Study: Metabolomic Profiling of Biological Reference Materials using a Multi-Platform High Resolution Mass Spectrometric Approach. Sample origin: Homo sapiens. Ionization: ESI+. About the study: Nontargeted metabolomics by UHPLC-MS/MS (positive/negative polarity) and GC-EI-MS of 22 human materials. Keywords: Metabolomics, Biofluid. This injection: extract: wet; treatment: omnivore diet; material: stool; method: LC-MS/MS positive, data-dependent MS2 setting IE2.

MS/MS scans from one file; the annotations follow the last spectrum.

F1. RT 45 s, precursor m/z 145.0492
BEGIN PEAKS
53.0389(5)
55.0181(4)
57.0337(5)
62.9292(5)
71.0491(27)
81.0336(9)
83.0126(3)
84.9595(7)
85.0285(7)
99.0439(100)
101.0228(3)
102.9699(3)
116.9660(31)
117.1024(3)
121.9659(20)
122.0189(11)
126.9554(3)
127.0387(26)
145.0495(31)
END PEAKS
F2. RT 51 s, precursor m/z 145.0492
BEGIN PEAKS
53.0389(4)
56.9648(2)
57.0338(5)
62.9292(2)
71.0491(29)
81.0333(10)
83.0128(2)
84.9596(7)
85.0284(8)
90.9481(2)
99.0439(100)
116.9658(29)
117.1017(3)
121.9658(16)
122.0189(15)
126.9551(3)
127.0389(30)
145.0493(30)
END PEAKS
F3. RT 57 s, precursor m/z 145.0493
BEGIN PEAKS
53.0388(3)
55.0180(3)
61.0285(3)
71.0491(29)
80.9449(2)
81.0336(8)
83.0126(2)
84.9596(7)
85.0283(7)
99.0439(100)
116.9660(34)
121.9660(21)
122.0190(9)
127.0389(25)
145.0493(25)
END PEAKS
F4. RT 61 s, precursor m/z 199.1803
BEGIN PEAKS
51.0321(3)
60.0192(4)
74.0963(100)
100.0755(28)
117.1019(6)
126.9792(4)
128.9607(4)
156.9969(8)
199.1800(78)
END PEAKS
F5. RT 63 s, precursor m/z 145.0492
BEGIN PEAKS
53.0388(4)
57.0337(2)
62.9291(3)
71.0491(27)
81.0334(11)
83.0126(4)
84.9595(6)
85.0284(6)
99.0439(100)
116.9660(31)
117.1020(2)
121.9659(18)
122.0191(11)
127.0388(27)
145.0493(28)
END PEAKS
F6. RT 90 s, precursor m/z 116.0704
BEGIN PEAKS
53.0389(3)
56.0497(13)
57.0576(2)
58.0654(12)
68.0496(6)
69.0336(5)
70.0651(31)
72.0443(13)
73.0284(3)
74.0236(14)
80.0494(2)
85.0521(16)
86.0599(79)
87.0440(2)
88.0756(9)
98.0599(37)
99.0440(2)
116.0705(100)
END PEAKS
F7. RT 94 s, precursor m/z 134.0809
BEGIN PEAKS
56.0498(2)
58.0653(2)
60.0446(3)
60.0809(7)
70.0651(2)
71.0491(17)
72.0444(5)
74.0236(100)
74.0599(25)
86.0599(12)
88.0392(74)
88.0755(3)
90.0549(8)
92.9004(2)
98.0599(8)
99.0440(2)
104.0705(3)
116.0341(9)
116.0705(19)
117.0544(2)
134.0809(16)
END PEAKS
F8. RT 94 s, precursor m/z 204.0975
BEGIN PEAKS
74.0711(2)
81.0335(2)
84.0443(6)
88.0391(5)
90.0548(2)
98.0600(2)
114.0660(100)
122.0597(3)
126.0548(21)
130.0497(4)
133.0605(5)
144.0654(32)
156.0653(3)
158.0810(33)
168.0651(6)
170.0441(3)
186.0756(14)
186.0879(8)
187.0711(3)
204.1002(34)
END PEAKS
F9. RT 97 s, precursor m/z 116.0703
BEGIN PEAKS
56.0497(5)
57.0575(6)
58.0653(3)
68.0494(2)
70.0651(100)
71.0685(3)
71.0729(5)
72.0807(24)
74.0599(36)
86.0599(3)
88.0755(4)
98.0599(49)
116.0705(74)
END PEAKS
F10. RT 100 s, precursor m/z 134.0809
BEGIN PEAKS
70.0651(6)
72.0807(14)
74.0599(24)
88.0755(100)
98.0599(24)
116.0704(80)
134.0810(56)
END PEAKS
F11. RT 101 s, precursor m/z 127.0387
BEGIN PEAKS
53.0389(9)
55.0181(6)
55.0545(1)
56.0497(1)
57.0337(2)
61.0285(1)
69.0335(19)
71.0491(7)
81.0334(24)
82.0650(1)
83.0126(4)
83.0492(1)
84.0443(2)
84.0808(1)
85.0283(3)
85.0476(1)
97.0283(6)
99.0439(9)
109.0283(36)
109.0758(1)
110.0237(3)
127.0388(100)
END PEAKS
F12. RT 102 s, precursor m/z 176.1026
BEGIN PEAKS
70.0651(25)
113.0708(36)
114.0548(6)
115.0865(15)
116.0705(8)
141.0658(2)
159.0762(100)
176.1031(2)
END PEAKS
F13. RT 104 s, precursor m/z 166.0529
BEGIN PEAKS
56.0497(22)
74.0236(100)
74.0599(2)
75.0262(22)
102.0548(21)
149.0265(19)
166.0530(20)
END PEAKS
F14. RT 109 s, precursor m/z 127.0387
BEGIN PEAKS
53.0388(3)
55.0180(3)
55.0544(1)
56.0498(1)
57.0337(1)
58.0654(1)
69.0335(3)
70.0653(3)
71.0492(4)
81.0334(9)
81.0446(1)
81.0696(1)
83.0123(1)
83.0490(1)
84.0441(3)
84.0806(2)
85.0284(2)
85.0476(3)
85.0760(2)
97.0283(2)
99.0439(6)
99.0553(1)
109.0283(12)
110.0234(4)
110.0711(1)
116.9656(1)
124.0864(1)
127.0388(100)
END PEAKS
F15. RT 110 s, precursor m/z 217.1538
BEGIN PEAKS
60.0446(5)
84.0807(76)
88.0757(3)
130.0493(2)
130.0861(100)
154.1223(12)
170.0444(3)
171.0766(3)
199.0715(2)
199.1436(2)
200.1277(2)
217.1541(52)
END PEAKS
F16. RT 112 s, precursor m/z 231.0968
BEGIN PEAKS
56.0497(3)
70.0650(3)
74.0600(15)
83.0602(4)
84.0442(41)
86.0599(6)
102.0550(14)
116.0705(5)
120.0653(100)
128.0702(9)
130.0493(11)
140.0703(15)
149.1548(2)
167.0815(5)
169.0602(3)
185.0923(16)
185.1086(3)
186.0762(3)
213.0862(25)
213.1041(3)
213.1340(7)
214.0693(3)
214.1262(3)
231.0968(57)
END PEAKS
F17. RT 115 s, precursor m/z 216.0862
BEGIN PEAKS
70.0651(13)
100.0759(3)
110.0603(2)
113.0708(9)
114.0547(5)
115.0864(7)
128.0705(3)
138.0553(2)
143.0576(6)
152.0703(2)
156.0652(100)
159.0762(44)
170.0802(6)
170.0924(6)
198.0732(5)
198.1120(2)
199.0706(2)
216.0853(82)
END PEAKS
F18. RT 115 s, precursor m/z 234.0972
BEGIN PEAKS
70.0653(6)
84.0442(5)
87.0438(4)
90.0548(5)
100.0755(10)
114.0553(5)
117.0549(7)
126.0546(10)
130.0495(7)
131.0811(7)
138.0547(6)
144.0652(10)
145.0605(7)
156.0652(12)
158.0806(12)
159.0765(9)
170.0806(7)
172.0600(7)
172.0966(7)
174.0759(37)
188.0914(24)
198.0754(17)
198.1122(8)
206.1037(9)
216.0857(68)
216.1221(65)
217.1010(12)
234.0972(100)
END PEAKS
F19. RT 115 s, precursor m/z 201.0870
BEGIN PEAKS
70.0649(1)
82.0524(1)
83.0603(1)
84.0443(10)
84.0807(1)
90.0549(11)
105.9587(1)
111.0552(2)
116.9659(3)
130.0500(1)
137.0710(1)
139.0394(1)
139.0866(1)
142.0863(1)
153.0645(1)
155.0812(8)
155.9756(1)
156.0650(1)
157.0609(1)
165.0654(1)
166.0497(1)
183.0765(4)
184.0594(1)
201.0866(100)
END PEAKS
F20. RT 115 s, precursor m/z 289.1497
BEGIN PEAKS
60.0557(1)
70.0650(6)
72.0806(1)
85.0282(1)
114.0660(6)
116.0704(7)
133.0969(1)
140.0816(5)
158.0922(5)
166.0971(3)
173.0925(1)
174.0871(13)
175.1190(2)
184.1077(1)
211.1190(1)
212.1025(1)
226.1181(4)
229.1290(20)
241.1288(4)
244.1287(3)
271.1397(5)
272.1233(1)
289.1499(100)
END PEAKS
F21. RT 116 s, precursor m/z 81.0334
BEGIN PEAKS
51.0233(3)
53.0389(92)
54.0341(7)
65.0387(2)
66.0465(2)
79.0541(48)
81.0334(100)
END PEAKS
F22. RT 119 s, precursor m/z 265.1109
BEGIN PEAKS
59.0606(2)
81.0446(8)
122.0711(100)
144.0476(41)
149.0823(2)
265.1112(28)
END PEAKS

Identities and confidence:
F1 (145.0492): Ion formula C6H9O4+; adduct and structure open. Estimated probability 1.00.
Assigned peaks: 53.0389 C4H5+ (C2H4O4 lost); 55.0181 C3H3O+ (C3H6O3 lost); 57.0337 C3H5O+ (C3H4O3 lost); 71.0491 C4H7O+ (C2H2O3 lost); 81.0336 C5H5O+ (CH2O2 + H2O lost); 85.0285 C4H5O2+ (C2H4O2 lost); 99.0439 C5H7O2+ (CH2O2 lost); 127.0387 C6H7O3+ (H2O lost); 145.0495 C6H9O4+ (precursor)
F2 (145.0492): Ion formula C6H9O4+; adduct and structure open. Estimated probability 1.00.
Assigned peaks: 53.0389 C4H5+ (C2H4O4 lost); 57.0338 C3H5O+ (C3H4O3 lost); 71.0491 C4H7O+ (C2H2O3 lost); 81.0333 C5H5O+ (CH2O2 + H2O lost); 85.0284 C4H5O2+ (C2H4O2 lost); 99.0439 C5H7O2+ (CH2O2 lost); 127.0389 C6H7O3+ (H2O lost); 145.0493 C6H9O4+ (precursor)
F3 (145.0493): Ion formula C6H9O4+; adduct and structure open.
Assigned peaks: 71.0491 C4H7O+ (C2H2O3 lost); 81.0336 C5H5O+ (CH2O2 + H2O lost); 85.0283 C4H5O2+ (C2H4O2 lost); 99.0439 C5H7O2+ (CH2O2 lost); 127.0389 C6H7O3+ (H2O lost); 145.0493 C6H9O4+ (precursor)
F4 (199.1803): C11H23N2O+; most likely C11H22N2O as [M+H]+. No structure assigned. Likely class: Organic carbonic acids and derivatives.
Assigned peaks: 74.0963 C4H12N+; 100.0755 C5H10NO+ (C6H13N lost); 117.1019 C5H13N2O+ (C6H10 lost); 199.1800 C11H23N2O+ (precursor)
Chance of each structure for C11H22N2O [M+H]+: 3-cyclohexyl-1,1-diethylurea, CCN(CC)C(=O)NC1CCCCC1: 0.20; something else: 0.80
F5 (145.0492): Ion formula C6H9O4+; adduct and structure open. Estimated probability 1.00.
Assigned peaks: 53.0388 C4H5+ (C2H4O4 lost); 71.0491 C4H7O+ (C2H2O3 lost); 81.0334 C5H5O+ (CH2O2 + H2O lost); 85.0284 C4H5O2+ (C2H4O2 lost); 99.0439 C5H7O2+ (CH2O2 lost); 127.0388 C6H7O3+ (H2O lost); 145.0493 C6H9O4+ (precursor)
F6 (116.0704): Ion formula C5H10NO2+; adduct and structure open. Estimated probability 1.00.
Assigned peaks: 56.0497 C3H6N+ (C2H4O2 lost); 58.0654 C3H8N+ (C2H2O2 lost); 68.0496 C4H6N+ (CH4O2 lost); 69.0336 C4H5O+ (CH5NO lost); 70.0651 C4H8N+ (CH2O2 lost); 72.0443 C3H6NO+ (C2H4O lost); 74.0236 C2H4NO2+ (C3H6 lost); 86.0599 C4H8NO+ (CH2O lost); 88.0756 C4H10NO+ (CO lost); 98.0599 C5H8NO+ (H2O lost); 116.0705 C5H10NO2+ (precursor)
F7 (134.0809): C5H12NO3+; most likely C5H11NO3 as [M+H]+. No structure assigned. Estimated probability 0.96.
Assigned peaks: 60.0809 C3H10N+ (C2H2O3 lost); 71.0491 C4H7O+ (CH5NO2 lost); 72.0444 C3H6NO+ (C2H6O2 lost); 74.0236 C2H4NO2+ (C3H8O lost); 74.0599 C3H8NO+ (C2H4O2 lost); 86.0599 C4H8NO+ (CH4O2 lost); 88.0392 C3H6NO2+ (C2H6O lost); 90.0549 C3H8NO2+ (C2H4O lost); 98.0599 C5H8NO+ (2 H2O lost); 116.0705 C5H10NO2+ (H2O lost); 134.0809 C5H12NO3+ (precursor)
F8 (204.0975): C7H14N3O4+; most likely C7H13N3O4 as [M+H]+. No structure assigned. Likely class: Carboxylic acids and derivatives. Estimated probability 0.79.
Assigned peaks: 84.0443 C4H6NO+; 88.0391 C3H6NO2+; 114.0660 C4H8N3O+ (C3H6O3 lost); 126.0548 C6H8NO2+ (CH6N2O2 lost); 133.0605 C4H9N2O3+ (C3H5NO lost); 144.0654 C6H10NO3+ (CH4N2O lost); 186.0879 C7H12N3O3+ (H2O lost)
F9 (116.0703): Ion formula C5H10NO2+; adduct and structure open. Estimated probability 1.00.
Assigned peaks: 56.0497 C3H6N+ (C2H4O2 lost); 70.0651 C4H8N+ (CH2O2 lost); 72.0807 C4H10N+ (CO2 lost); 74.0599 C3H8NO+ (C2H2O lost); 98.0599 C5H8NO+ (H2O lost); 116.0705 C5H10NO2+ (precursor)
F10 (134.0809): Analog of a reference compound (CCCNC(C(=O)O)C(C)O); mass difference -28.0313, -C2H4. That gives C5H11NO3 ([M+H]+).
Assigned peaks: 70.0651 C4H8N+ (CH2O2 + H2O lost); 72.0807 C4H10N+ (CH2O3 lost); 74.0599 C3H8NO+ (C2H4O2 lost); 88.0755 C4H10NO+ (CH2O2 lost); 98.0599 C5H8NO+ (2 H2O lost); 116.0704 C5H10NO2+ (H2O lost); 134.0810 C5H12NO3+ (precursor)
F11 (127.0387): Level 3: related to the [M+H-H2O]+ ion of Monomethyl glutaric acid, COC(=O)CCCC(=O)O, with -H2 (-2.0157 Da). Ion formula C6H7O3+. The scaffold is a hypothesis.
Assigned peaks: 53.0389 C4H5+ (C2H2O3 lost); 55.0181 C3H3O+ (C3H4O2 lost); 55.0545 C4H7+ (C2O3 lost); 57.0337 C3H5O+ (C3H2O2 lost); 61.0285 C2H5O2+ (C4H2O lost); 69.0335 C4H5O+ (C2H2O2 lost); 71.0491 C4H7O+ (C2O2 lost); 81.0334 C5H5O+ (CH2O2 lost); 83.0126 C4H3O2+ (C2H4O lost); 83.0492 C5H7O+ (CO2 lost); 85.0283 C4H5O2+ (C2H2O lost); 97.0283 C5H5O2+ (CH2O lost); 99.0439 C5H7O2+ (CO lost); 109.0283 C6H5O2+ (H2O lost); 127.0388 C6H7O3+ (precursor)
F12 (176.1026): [M+H]+, C6H13N3O3, O=C(N)NCCCC(N)C(=O)O, Citrulline [level 2].
Assigned peaks: 70.0651 C4H8N+; 113.0708 C5H9N2O+ (CH5NO2 lost); 114.0548 C5H8NO2+ (CH6N2O lost); 115.0865 C5H11N2O+ (CH3NO2 lost); 116.0705 C5H10NO2+ (piece *CCCC(N)C(=O)O); 141.0658 C6H9N2O2+ (H2O + NH3 lost); 159.0762 C6H11N2O3+ (NH3 lost); 176.1031 C6H14N3O3+ (precursor)
F13 (166.0529): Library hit: Methionine sulfoxide; C5H11NO3S; [M+H]+; CS(=O)CCC(N)C(=O)O.
Assigned peaks: 56.0497 C3H6N+; 74.0236 C2H4NO2+ (C3H8OS lost); 74.0599 C3H8NO+ (C2H4O2S lost); 102.0548 C4H8NO2+ (piece *CCC(N)C(=O)O); 149.0265 C5H9O3S+ (NH3 lost); 166.0530 C5H12NO3S+ (precursor)
F14 (127.0387): Precursor ion composition C6H7O3+; no structure assigned.
Assigned peaks: 53.0388 C4H5+ (C2H2O3 lost); 55.0180 C3H3O+ (C3H4O2 lost); 55.0544 C4H7+ (C2O3 lost); 57.0337 C3H5O+ (C3H2O2 lost); 69.0335 C4H5O+ (C2H2O2 lost); 71.0492 C4H7O+ (C2O2 lost); 81.0334 C5H5O+ (CH2O2 lost); 83.0123 C4H3O2+ (C2H4O lost); 83.0490 C5H7O+ (CO2 lost); 85.0284 C4H5O2+ (C2H2O lost); 97.0283 C5H5O2+ (CH2O lost); 99.0439 C5H7O2+ (CO lost); 109.0283 C6H5O2+ (H2O lost); 127.0388 C6H7O3+ (precursor)
F15 (217.1538): C10H21N2O3+; most likely C10H20N2O3 as [M+H]+. No structure assigned. Likely class: Carboxylic acids and derivatives. Estimated probability 0.97.
Assigned peaks: 60.0446 C2H6NO+; 84.0807 C5H10N+; 130.0861 C6H12NO2+ (C4H9NO lost); 154.1223 C9H16NO+ (CH5NO2 lost); 217.1541 C10H21N2O3+ (precursor)
Chance of each structure for C10H20N2O3 [M+H]+: 2-amino-6-morpholin-4-ylhexanoic acid, NC(CCCCN1CCOCC1)C(=O)O: 0.06; NC(CCCCNCCCC=O)C(=O)O (in silico): 0.04; something else: 0.90
F16 (231.0968): Ion formula C9H15N2O5+; adduct and structure open. Likely class: Carboxylic acids and derivatives. Estimated probability 1.00.
Assigned peaks: 74.0600 C3H8NO+; 84.0442 C4H6NO+; 86.0599 C4H8NO+; 102.0550 C4H8NO2+; 116.0705 C5H10NO2+; 120.0653 C4H10NO3+; 128.0702 C6H10NO2+; 130.0493 C5H8NO3+; 140.0703 C7H10NO2+ (C2H5NO3 lost); 167.0815 C8H11N2O2+ (CH2O2 + H2O lost); 185.0923 C8H13N2O3+ (CH2O2 lost); 213.0862 C9H13N2O4+ (H2O lost); 231.0968 C9H15N2O5+ (precursor)
F17 (216.0862): Ion formula C9H14NO5+; adduct and structure open. Estimated probability 1.00.
Assigned peaks: 70.0651 C4H8N+; 114.0547 C5H8NO2+; 156.0652 C7H10NO3+ (C2H4O2 lost); 170.0802 C8H12NO3+ (CH2O2 lost); 216.0853 C9H14NO5+ (precursor)
F18 (234.0972): C9H16NO6+; most likely C9H15NO6 as [M+H]+. No structure assigned. Likely class: Carboxylic acids and derivatives. Estimated probability 0.95.
Assigned peaks: 70.0653 C4H8N+; 84.0442 C4H6NO+; 87.0438 C4H7O2+; 90.0548 C3H8NO2+; 100.0755 C5H10NO+; 114.0553 C5H8NO2+; 117.0549 C5H9O3+; 126.0546 C6H8NO2+; 130.0495 C5H8NO3+; 138.0547 C7H8NO2+ (C2H8O4 lost); 144.0652 C6H10NO3+ (C3H6O3 lost); 156.0652 C7H10NO3+ (C2H6O3 lost); 158.0806 C7H12NO3+ (C2H4O3 lost); 170.0806 C8H12NO3+ (CH2O2 + H2O lost); 172.0600 C7H10NO4+ (C2H6O2 lost); 172.0966 C8H14NO3+ (CH2O3 lost); 174.0759 C7H12NO4+ (C2H4O2 lost); 188.0914 C8H14NO4+ (CH2O2 lost); 198.0754 C9H12NO4+ (2 H2O lost); 216.0857 C9H14NO5+ (H2O lost); 234.0972 C9H16NO6+ (precursor)
F19 (201.0870): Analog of Pyroglutamylglycine (O=C(O)CNC(=O)C1CCC(=O)N1); mass difference +14.0157, +CH2. So [M+H]+ of C8H12N2O4. The link is tentative.
Assigned peaks: 70.0649 C4H8N+; 84.0443 C4H6NO+; 90.0549 C3H8NO2+; 130.0500 C5H8NO3+ (C3H5NO lost); 137.0710 C7H9N2O+ (CH2O2 + H2O lost); 139.0866 C7H11N2O+ (CH2O3 lost); 155.0812 C7H11N2O2+ (CH2O2 lost); 156.0650 C7H10NO3+ (CH3NO lost); 183.0765 C8H11N2O3+ (H2O lost); 184.0594 C8H10NO4+ (NH3 lost); 201.0866 C8H13N2O4+ (precursor)
F20 (289.1497): Best ion formula, uncertain: C11H21N4O5+. Estimated probability 0.60.
Assigned peaks: 70.0650 C4H8N+; 114.0660 C4H8N3O+; 116.0704 C5H10NO2+; 140.0816 C6H10N3O+; 158.0922 C6H12N3O2+; 166.0971 C8H12N3O+; 174.0871 C6H12N3O3+; 175.1190 C6H15N4O2+; 184.1077 C8H14N3O2+; 211.1190 C9H15N4O2+ (C2H6O3 lost); 212.1025 C9H14N3O3+ (C2H7NO2 lost); 226.1181 C10H16N3O3+ (CH5NO2 lost); 229.1290 C9H17N4O3+ (C2H4O2 lost); 241.1288 C10H17N4O3+ (CH4O2 lost); 244.1287 C10H18N3O4+ (CH3NO lost); 271.1397 C11H19N4O4+ (H2O lost); 272.1233 C11H18N3O5+ (NH3 lost); 289.1499 C11H21N4O5+ (precursor)
Chance of each structure for C11H20N4O5 [M+H]+: NC(CCCN=C1NC(=O)C(CC(O)CO)N1)C(=O)O: 0.45; CC1(C(O)CO)NC(=NCCCC(N)C(=O)O)NC1=O: 0.04; something else: 0.51
F21 (81.0334): Ion formula C5H5O+; adduct and structure open.
Assigned peaks: 53.0389 C4H5+ (CO lost); 81.0334 C5H5O+ (precursor)
F22 (265.1109): Best ion formula, uncertain: C12H17N4OS+.
Assigned peaks: 81.0446 C4H5N2+; 122.0711 C6H8N3+; 144.0476 C6H10NOS+; 265.1112 C12H17N4OS+ (precursor)
